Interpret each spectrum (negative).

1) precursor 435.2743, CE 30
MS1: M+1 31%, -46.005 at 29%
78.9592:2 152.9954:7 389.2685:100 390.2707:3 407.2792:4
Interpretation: Composition C25H39O6-; not identified further. Class: Steroids and steroid derivatives. Confidence 0.98. Retention 331 s.

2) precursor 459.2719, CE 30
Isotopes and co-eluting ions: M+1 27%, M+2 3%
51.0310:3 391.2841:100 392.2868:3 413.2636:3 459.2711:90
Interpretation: Composition C25H40NaO6-; not identified further. This ion alone may not settle the call. Confidence 0.97. Retention 331 s.

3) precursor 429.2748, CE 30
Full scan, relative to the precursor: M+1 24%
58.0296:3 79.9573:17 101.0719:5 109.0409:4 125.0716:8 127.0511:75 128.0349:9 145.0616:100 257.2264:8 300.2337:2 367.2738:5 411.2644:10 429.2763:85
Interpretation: C25H37N2O4-; most likely C25H38N2O4 as [M-H]-. No structure assigned. Class: Carboxylic acids and derivatives. Confidence 0.99. Retention 333 s.

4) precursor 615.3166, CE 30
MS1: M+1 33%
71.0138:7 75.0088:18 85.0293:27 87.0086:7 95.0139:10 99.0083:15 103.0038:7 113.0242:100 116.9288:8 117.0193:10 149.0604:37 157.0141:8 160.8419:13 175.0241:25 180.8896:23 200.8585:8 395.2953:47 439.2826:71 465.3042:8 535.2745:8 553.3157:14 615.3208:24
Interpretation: Composition C34H47O10-; not identified further. Confidence 0.99. Retention 334 s.

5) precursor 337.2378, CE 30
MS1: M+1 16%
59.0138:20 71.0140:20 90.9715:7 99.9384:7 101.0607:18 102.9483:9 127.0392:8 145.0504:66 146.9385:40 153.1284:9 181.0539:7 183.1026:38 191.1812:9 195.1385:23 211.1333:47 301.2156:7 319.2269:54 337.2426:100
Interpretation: Unassigned. Retention 334 s.

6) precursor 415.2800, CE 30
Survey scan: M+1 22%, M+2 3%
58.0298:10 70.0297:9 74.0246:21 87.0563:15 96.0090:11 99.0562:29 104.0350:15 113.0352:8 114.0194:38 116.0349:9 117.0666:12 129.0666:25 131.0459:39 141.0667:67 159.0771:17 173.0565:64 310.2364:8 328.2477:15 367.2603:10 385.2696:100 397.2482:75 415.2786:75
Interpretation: C21H39N2O6-; most likely C21H40N2O6 as [M-H]-. No structure assigned. Class: Carboxylic acids and derivatives. Confidence 0.96. Retention 334 s.
Possible structures for C21H40N2O6 [M-H]- (probability): 15% CCCCCCCCCCCCCC(O)CC(=O)NCC(=O)NC(CO)C(=O)O (in silico); 3% CC(C)CCCCCCCCCCC(O)CC(=O)NCC(=O)NC(CO)C(=O)O (in silico); 82% not listed

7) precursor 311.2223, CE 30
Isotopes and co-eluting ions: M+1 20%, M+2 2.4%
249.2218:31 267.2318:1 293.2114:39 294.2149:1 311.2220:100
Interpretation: Composition C18H31O4-; not identified further. Class: Fatty Acyls. Confidence 1.00. Retention 335 s.

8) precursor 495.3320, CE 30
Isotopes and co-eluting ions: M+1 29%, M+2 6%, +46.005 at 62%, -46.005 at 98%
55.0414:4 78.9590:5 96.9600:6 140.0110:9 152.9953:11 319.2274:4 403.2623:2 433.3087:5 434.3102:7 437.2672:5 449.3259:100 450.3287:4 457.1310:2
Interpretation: Composition C28H47O7-; not identified further. Class: Steroids and steroid derivatives. Confidence 0.97. Retention 336 s.

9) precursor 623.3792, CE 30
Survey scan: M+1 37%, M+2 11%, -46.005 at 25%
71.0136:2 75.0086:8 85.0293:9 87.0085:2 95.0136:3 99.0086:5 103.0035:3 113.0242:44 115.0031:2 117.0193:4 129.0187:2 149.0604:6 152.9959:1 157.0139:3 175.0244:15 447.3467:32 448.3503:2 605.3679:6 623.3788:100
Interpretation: Composition C34H55O10-; not identified further. Confidence 0.98. Retention 336 s.

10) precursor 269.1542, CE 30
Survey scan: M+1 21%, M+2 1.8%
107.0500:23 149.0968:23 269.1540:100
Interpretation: C18H21O2-; most likely C18H22O2 as [M-H]-. No structure assigned. Class: Benzene and substituted derivatives. Confidence 1.00. Retention 336 s.

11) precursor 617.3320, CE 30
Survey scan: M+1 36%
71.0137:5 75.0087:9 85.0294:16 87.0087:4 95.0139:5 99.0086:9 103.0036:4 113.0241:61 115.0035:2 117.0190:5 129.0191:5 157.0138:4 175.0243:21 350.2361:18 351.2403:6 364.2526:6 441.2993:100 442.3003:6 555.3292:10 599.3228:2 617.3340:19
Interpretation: Composition C34H49O10-; not identified further. Confidence 0.99. Retention 336 s.

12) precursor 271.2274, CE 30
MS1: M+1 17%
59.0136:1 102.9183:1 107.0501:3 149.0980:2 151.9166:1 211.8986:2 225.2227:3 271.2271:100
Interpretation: Composition C16H31O3-; not identified further. Class: Fatty Acyls. May be an in-source fragment. Confidence 0.95. Retention 337 s.

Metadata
Source: Mus musculus
Acquired on: Thermo Orbitrap Exploris 120
Treatment: saline control (gavage)
Extract: 80% methanol-water
Material: ileal contents
Dose: 0 mg/kg
Time: 8 weeks
Strain: C57BL/6J
Project: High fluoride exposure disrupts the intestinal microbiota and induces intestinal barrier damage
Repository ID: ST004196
